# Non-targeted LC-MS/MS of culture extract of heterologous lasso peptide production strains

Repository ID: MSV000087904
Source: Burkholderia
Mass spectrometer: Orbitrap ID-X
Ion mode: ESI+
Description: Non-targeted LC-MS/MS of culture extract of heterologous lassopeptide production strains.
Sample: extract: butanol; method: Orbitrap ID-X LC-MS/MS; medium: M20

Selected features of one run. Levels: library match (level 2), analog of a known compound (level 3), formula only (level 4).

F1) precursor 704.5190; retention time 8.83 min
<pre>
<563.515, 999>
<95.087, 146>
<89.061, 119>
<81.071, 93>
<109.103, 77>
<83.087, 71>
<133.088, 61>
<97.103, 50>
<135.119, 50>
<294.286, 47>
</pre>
Ion formula C38H75NO8P+; adduct and structure open. Likely class: Glycerophospholipids. Estimated probability 0.91.
Fragment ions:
m/z 563.515 C33H72O4P+

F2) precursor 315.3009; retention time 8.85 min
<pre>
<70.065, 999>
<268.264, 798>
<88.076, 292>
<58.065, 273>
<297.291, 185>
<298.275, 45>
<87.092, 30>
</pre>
Ion formula C18H39N2O2+; adduct and structure open. Estimated probability 1.00.
Fragment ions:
m/z 58.065 C3H8N+
m/z 70.065 C4H8N+
m/z 88.076 C4H10NO+
m/z 268.264 C17H34NO+
m/z 297.291 C18H37N2O+
m/z 298.275 C18H36NO2+

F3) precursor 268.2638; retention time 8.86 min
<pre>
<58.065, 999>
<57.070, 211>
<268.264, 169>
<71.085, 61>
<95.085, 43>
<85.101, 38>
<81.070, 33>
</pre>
Ion formula C17H34NO+; adduct and structure open. Estimated probability 1.00.
Fragment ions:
m/z 57.070 C4H9+
m/z 58.065 C3H8N+
m/z 71.085 C5H11+
m/z 95.085 C7H11+
m/z 268.264 C17H34NO+ precursor

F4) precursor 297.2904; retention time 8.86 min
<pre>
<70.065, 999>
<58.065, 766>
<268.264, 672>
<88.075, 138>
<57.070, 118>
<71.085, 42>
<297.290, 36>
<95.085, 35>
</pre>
Ion formula C18H37N2O+; adduct and structure open. Estimated probability 1.00.
Fragment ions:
m/z 57.070 C4H9+
m/z 58.065 C3H8N+
m/z 70.065 C4H8N+
m/z 71.085 C5H11+
m/z 88.075 C4H10NO+
m/z 268.264 C17H34NO+
m/z 297.290 C18H37N2O+ precursor

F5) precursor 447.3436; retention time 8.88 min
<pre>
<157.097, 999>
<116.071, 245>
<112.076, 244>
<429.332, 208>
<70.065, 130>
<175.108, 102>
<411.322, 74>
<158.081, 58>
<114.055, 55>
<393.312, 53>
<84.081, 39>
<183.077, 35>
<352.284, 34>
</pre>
Ion C23H47N2O6+, likely [M+H]+ of C23H46N2O6; structure open. Likely class: Carboxylic acids and derivatives. Estimated probability 0.75.
Fragment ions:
m/z 70.065 C4H8N+
m/z 112.076 C6H10NO+
m/z 114.055 C5H8NO2+
m/z 116.071 C5H10NO2+
m/z 157.097 C7H13N2O2+
m/z 158.081 C7H12NO3+
m/z 175.108 C7H15N2O3+
m/z 393.312 C23H41N2O3+
m/z 411.322 C23H43N2O4+
m/z 429.332 C23H45N2O5+

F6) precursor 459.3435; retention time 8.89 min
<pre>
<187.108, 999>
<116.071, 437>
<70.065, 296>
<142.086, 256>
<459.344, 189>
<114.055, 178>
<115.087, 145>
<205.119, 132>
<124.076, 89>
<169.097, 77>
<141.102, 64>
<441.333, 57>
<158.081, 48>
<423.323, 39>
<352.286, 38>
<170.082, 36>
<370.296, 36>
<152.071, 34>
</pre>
Ion formula C24H47N2O6+; adduct and structure open. Likely class: Carboxylic acids and derivatives. Estimated probability 1.00.
Fragment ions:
m/z 70.065 C4H8N+
m/z 114.055 C5H8NO2+
m/z 115.087 C5H11N2O+
m/z 116.071 C5H10NO2+
m/z 124.076 C7H10NO+
m/z 141.102 C7H13N2O+
m/z 142.086 C7H12NO2+
m/z 158.081 C7H12NO3+
m/z 169.097 C8H13N2O2+
m/z 187.108 C8H15N2O3+
m/z 205.119 C8H17N2O4+
m/z 441.333 C24H45N2O5+
m/z 459.344 C24H47N2O6+ precursor

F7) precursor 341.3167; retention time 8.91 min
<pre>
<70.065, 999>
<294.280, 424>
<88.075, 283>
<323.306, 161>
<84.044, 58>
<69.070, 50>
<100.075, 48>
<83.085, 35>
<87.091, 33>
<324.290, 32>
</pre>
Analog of FA 16:1 amide of ornithine; mass difference -27.9949, -CO. Formula C20H40N2O2, [M+H]+. The scaffold is a hypothesis.
Fragment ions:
m/z 69.070 C5H9+
m/z 70.065 C4H8N+
m/z 83.085 C6H11+
m/z 87.091 C4H11N2+
m/z 88.075 C4H10NO+

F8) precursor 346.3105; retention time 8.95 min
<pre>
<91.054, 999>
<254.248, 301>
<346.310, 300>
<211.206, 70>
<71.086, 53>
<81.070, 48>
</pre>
Ion C23H40NO+, likely [M]+ of C23H40NO; structure open. Likely class: Benzene and substituted derivatives. Estimated probability 0.89.
Fragment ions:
m/z 71.086 C5H11+
m/z 81.070 C6H9+
m/z 91.054 C7H7+
m/z 211.206 C14H27O+
m/z 254.248 C16H32NO+
m/z 346.310 C23H40NO+ precursor
Possible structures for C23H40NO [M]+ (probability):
CC(=O)CCCCCCCCCCCC[N+](C)(C)Cc1ccccc1 6%
CCCCCCCCCCCC(=O)CC[N+](C)(C)Cc1ccccc1 (in silico) 4%
CCCCCCCCC(=O)CCCCC[N+](C)(C)Cc1ccccc1 (in silico) 3%
something else 87%

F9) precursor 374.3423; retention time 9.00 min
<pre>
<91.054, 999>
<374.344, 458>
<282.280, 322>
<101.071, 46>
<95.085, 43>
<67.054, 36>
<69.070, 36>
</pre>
Ion C25H44NO+, likely [M]+ of C25H44NO; structure open. Likely class: Benzene and substituted derivatives. Estimated probability 0.90.
Fragment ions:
m/z 91.054 C7H7+
m/z 95.085 C7H11+
m/z 282.280 C18H36NO+
m/z 374.344 C25H44NO+ precursor
Possible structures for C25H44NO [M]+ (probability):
benzyl-hexadecanoyl-dimethylazanium, CCCCCCCCCCCCCCCC(=O)[N+](C)(C)Cc1ccccc1 26%
CCCCCCCCCCC(=O)CCCCC[N+](C)(C)Cc1ccccc1 (in silico) 6%
something else 68%

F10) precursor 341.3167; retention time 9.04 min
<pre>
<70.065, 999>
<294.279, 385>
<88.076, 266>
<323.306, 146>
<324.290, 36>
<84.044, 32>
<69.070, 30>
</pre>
Level 3: related to FA 16:1 amide of ornithine, with -CO (-27.9949 Da). Likely C20H40N2O2, observed as [M+H]+. Treat the relationship as a lead only.
Fragment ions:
m/z 69.070 C5H9+
m/z 70.065 C4H8N+
m/z 88.076 C4H10NO+

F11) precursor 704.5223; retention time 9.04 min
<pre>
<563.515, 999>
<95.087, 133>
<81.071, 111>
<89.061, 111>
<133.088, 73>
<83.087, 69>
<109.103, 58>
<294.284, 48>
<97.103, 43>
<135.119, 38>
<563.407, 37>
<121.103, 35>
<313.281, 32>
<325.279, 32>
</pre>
Ion formula C38H75NO8P+; adduct and structure open. Likely class: Glycerophospholipids. Estimated probability 0.91.
Fragment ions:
m/z 563.515 C33H72O4P+

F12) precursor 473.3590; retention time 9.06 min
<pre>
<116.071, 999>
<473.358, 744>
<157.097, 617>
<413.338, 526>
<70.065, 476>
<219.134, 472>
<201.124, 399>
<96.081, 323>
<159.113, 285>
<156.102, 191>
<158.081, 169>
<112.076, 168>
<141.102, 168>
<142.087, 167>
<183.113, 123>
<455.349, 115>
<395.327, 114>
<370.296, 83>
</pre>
Tentative composition C25H49N2O6+. Estimated probability 0.88.
Fragment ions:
m/z 70.065 C4H8N+
m/z 96.081 C6H10N+
m/z 112.076 C6H10NO+
m/z 116.071 C5H10NO2+
m/z 141.102 C7H13N2O+
m/z 142.087 C7H12NO2+
m/z 156.102 C8H14NO2+
m/z 157.097 C7H13N2O2+
m/z 158.081 C7H12NO3+
m/z 159.113 C7H15N2O2+
m/z 183.113 C9H15N2O2+
m/z 201.124 C9H17N2O3+
m/z 219.134 C9H19N2O4+
m/z 370.296 C21H40NO4+
m/z 395.327 C23H43N2O3+
m/z 413.338 C23H45N2O4+
m/z 455.349 C25H47N2O5+
m/z 473.358 C25H49N2O6+ precursor

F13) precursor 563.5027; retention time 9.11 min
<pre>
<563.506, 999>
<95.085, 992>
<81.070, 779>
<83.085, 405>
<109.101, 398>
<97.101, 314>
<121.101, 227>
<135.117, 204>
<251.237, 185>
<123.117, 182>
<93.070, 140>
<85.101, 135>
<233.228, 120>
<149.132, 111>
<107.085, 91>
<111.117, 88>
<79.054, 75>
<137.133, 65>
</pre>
Ion C36H67O4+, likely [M+H-H2O]+ of C36H68O5; structure open. Likely class: Glycerolipids. Estimated probability 0.93.
Fragment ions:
m/z 79.054 C6H7+
m/z 81.070 C6H9+
m/z 83.085 C6H11+
m/z 85.101 C6H13+
m/z 93.070 C7H9+
m/z 95.085 C7H11+
m/z 97.101 C7H13+
m/z 107.085 C8H11+
m/z 109.101 C8H13+
m/z 111.117 C8H15+
m/z 121.101 C9H13+
m/z 123.117 C9H15+
m/z 135.117 C10H15+
m/z 137.133 C10H17+
m/z 149.132 C11H17+
m/z 251.237 C17H31O+
m/z 563.506 C36H67O4+ precursor

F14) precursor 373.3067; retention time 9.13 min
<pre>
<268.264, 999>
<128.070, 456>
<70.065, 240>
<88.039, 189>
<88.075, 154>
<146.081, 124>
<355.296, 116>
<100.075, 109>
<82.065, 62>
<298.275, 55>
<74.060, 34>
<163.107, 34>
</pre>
Ion C20H41N2O4+, likely [M+H]+ of C20H40N2O4; structure open. Likely class: Carboxylic acids and derivatives. Estimated probability 0.99.
Fragment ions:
m/z 70.065 C4H8N+
m/z 82.065 C5H8N+
m/z 88.039 C3H6NO2+
m/z 88.075 C4H10NO+
m/z 100.075 C5H10NO+
m/z 128.070 C6H10NO2+
m/z 146.081 C6H12NO3+
m/z 268.264 C17H34NO+
m/z 298.275 C18H36NO2+
m/z 355.296 C20H39N2O3+

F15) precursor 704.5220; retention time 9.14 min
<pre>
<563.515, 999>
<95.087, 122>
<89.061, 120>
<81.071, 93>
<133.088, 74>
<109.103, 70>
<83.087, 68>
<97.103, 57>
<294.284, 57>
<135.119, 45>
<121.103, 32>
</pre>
Ion formula C38H75NO8P+; adduct and structure open. Likely class: Glycerophospholipids. Estimated probability 0.91.
Fragment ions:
m/z 563.515 C33H72O4P+

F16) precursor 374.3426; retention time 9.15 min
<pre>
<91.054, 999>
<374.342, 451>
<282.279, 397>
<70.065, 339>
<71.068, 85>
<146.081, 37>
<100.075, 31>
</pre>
Ion formula C25H44NO+; adduct and structure open. Estimated probability 1.00.
Fragment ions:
m/z 70.065 C4H8N+
m/z 91.054 C7H7+
m/z 282.279 C18H36NO+
m/z 374.342 C25H44NO+ precursor
Possible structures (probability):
CC(=O)CCCCCCCCCCCCCC[N+](C)(C)Cc1ccccc1 as [M]+ (in silico) 11%
benzyl-hexadecanoyl-dimethylazanium, CCCCCCCCCCCCCCCC(=O)[N+](C)(C)Cc1ccccc1 as [M]+ 8%
n-benzyloctadecanamide, CCCCCCCCCCCCCCCCCC(=O)NCc1ccccc1 as [M+H]+ 3%
something else 78%

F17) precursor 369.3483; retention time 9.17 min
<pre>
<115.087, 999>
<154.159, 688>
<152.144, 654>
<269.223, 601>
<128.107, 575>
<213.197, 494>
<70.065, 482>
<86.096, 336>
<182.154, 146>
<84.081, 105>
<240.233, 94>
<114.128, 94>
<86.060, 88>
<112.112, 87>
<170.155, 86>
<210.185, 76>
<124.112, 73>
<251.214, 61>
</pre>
Tentative composition C22H45N2O2+. Estimated probability 0.79.
Fragment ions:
m/z 70.065 C4H8N+
m/z 84.081 C5H10N+
m/z 86.060 C4H8NO+
m/z 86.096 C5H12N+
m/z 112.112 C7H14N+
m/z 114.128 C7H16N+
m/z 115.087 C5H11N2O+
m/z 124.112 C8H14N+
m/z 128.107 C7H14NO+
m/z 152.144 C10H18N+
m/z 154.159 C10H20N+
m/z 170.155 C10H20NO+
m/z 182.154 C11H20NO+
m/z 210.185 C13H24NO+
m/z 213.197 C12H25N2O+
m/z 240.233 C15H30NO+
m/z 269.223 C15H29N2O2+

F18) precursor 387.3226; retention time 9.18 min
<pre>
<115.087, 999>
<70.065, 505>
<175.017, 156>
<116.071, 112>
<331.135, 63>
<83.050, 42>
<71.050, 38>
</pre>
Ion formula C21H43N2O4+; adduct and structure open. Likely class: Carboxylic acids and derivatives. Estimated probability 1.00.
Fragment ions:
m/z 70.065 C4H8N+
m/z 83.050 C5H7O+
m/z 115.087 C5H11N2O+
m/z 116.071 C5H10NO2+

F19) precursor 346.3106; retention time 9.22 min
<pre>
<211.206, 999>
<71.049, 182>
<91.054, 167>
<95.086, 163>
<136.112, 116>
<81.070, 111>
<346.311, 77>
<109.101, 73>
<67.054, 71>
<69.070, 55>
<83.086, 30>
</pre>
Ion C23H40NO+, likely [M]+ of C23H40NO; structure open. Likely class: Benzene and substituted derivatives. Estimated probability 0.97.
Fragment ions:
m/z 67.054 C5H7+
m/z 69.070 C5H9+
m/z 71.049 C4H7O+
m/z 81.070 C6H9+
m/z 91.054 C7H7+
m/z 95.086 C7H11+
m/z 109.101 C8H13+
m/z 136.112 C9H14N+
m/z 211.206 C14H27O+
m/z 346.311 C23H40NO+ precursor
Possible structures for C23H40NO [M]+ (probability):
CCCCCCCCCCC(=O)CCC[N+](C)(C)Cc1ccccc1 (in silico) 17%
something else 83%

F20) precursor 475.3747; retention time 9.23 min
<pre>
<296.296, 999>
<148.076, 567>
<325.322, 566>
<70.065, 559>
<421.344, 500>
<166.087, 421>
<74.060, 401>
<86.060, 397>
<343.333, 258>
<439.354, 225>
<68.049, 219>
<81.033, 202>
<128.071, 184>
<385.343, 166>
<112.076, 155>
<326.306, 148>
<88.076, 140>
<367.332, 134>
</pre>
Ion C25H51N2O6+, likely [M+H]+ of C25H50N2O6; structure open. Estimated probability 0.94.
Fragment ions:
m/z 68.049 C4H6N+
m/z 70.065 C4H8N+
m/z 74.060 C3H8NO+
m/z 81.033 C5H5O+
m/z 86.060 C4H8NO+
m/z 88.076 C4H10NO+
m/z 112.076 C6H10NO+
m/z 128.071 C6H10NO2+
m/z 148.076 C9H10NO+
m/z 166.087 C9H12NO2+
m/z 296.296 C19H38NO+
m/z 325.322 C20H41N2O+
m/z 326.306 C20H40NO2+
m/z 343.333 C20H43N2O2+
m/z 367.332 C22H43N2O2+
m/z 385.343 C22H45N2O3+
m/z 421.344 C25H45N2O3+
m/z 439.354 C25H47N2O4+

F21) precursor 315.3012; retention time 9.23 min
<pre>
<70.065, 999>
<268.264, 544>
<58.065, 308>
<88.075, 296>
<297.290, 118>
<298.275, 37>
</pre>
Ion C18H39N2O2+, likely [M+H]+ of C18H38N2O2; structure open. Estimated probability 0.99.
Fragment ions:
m/z 58.065 C3H8N+
m/z 70.065 C4H8N+
m/z 88.075 C4H10NO+
m/z 268.264 C17H34NO+
m/z 297.290 C18H37N2O+

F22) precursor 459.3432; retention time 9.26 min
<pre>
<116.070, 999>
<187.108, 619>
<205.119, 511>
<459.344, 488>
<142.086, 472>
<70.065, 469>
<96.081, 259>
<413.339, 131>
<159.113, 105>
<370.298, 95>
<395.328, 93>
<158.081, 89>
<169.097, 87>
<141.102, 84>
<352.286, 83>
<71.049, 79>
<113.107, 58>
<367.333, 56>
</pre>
Ion C24H47N2O6+, likely [M+H]+ of C24H46N2O6; structure open. Likely class: Carboxylic acids and derivatives. Estimated probability 0.98.
Fragment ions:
m/z 70.065 C4H8N+
m/z 71.049 C4H7O+
m/z 96.081 C6H10N+
m/z 113.107 C6H13N2+
m/z 116.070 C5H10NO2+
m/z 141.102 C7H13N2O+
m/z 142.086 C7H12NO2+
m/z 158.081 C7H12NO3+
m/z 159.113 C7H15N2O2+
m/z 169.097 C8H13N2O2+
m/z 187.108 C8H15N2O3+
m/z 205.119 C8H17N2O4+
m/z 352.286 C21H38NO3+
m/z 367.333 C22H43N2O2+
m/z 395.328 C23H43N2O3+
m/z 413.339 C23H45N2O4+
m/z 459.344 C24H47N2O6+ precursor

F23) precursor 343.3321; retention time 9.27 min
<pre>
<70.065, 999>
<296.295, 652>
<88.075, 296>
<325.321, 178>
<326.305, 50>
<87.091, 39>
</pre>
Ion formula C20H43N2O2+; adduct and structure open. Estimated probability 1.00.
Fragment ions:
m/z 70.065 C4H8N+
m/z 88.075 C4H10NO+
m/z 296.295 C19H38NO+
m/z 325.321 C20H41N2O+
m/z 326.305 C20H40NO2+

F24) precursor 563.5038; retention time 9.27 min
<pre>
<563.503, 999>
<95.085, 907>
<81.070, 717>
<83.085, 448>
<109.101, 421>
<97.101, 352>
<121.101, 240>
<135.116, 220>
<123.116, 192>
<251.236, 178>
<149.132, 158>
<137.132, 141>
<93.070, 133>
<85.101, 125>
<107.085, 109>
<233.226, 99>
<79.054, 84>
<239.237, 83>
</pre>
Ion formula C36H67O4+; adduct and structure open. Estimated probability 0.99.
Fragment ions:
m/z 79.054 C6H7+
m/z 81.070 C6H9+
m/z 83.085 C6H11+
m/z 85.101 C6H13+
m/z 93.070 C7H9+
m/z 95.085 C7H11+
m/z 97.101 C7H13+
m/z 107.085 C8H11+
m/z 109.101 C8H13+
m/z 121.101 C9H13+
m/z 123.116 C9H15+
m/z 135.116 C10H15+
m/z 137.132 C10H17+
m/z 149.132 C11H17+
m/z 233.226 C17H29+
m/z 239.237 C16H31O+
m/z 251.236 C17H31O+
m/z 563.503 C36H67O4+ precursor

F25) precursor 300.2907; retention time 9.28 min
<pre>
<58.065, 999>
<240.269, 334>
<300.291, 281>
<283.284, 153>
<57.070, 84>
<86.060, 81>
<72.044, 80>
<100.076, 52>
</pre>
Ion formula C18H38NO2+; adduct and structure open. Estimated probability 1.00.
Fragment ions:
m/z 57.070 C4H9+
m/z 58.065 C3H8N+
m/z 72.044 C3H6NO+
m/z 86.060 C4H8NO+
m/z 100.076 C5H10NO+
m/z 240.269 C16H34N+
m/z 300.291 C18H38NO2+ precursor
Possible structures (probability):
acetyloxy-dimethyl-tetradecylazanium, CCCCCCCCCCCCCC[N+](C)(C)OC(C)=O as [M]+ 5%
2-[dimethyl(tetradecyl)azaniumyl]acetate, CCCCCCCCCCCCCC[N+](C)(C)CC(=O)[O-] as [M+H]+ 5%
something else 90%

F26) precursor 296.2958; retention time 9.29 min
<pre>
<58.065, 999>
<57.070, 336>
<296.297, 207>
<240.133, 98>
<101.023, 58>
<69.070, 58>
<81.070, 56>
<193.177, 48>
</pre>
Ion formula C19H38NO+; adduct and structure open. Estimated probability 1.00.
Fragment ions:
m/z 57.070 C4H9+
m/z 58.065 C3H8N+
m/z 69.070 C5H9+
m/z 81.070 C6H9+
m/z 296.297 C19H38NO+ precursor

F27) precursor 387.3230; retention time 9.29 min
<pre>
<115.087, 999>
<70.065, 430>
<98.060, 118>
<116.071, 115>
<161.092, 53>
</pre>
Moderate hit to 3-hydroxyhexadecanoyl ornithine, C(CC)CCCCCCCCCCC(O)CC(=O)NC(CCCN)C(=O)O; C21H42N2O4 as [M+H]+. The formula is firmer than the structure. Chain, branch and double-bond positions are not determined.
Fragment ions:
m/z 70.065 C4H8N+
m/z 98.060 C5H8NO+
m/z 115.087 C5H11N2O+
m/z 116.071 C5H10NO2+

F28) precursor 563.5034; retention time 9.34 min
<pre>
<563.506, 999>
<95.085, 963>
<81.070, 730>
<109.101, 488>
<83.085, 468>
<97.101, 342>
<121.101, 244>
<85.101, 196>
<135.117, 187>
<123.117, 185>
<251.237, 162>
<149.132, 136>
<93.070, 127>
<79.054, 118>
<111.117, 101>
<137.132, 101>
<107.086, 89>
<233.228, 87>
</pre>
Ion C36H67O4+, likely [M+H-H2O]+ of C36H68O5; structure open. Estimated probability 0.93.
Fragment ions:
m/z 79.054 C6H7+
m/z 81.070 C6H9+
m/z 83.085 C6H11+
m/z 85.101 C6H13+
m/z 93.070 C7H9+
m/z 95.085 C7H11+
m/z 97.101 C7H13+
m/z 107.086 C8H11+
m/z 109.101 C8H13+
m/z 111.117 C8H15+
m/z 121.101 C9H13+
m/z 123.117 C9H15+
m/z 135.117 C10H15+
m/z 137.132 C10H17+
m/z 149.132 C11H17+
m/z 251.237 C17H31O+
m/z 563.506 C36H67O4+ precursor

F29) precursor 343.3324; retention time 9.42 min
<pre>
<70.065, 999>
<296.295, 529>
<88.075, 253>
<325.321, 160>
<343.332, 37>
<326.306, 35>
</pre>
Ion formula C20H43N2O2+; adduct and structure open. Estimated probability 1.00.
Fragment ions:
m/z 70.065 C4H8N+
m/z 88.075 C4H10NO+
m/z 296.295 C19H38NO+
m/z 325.321 C20H41N2O+
m/z 343.332 C20H43N2O2+ precursor
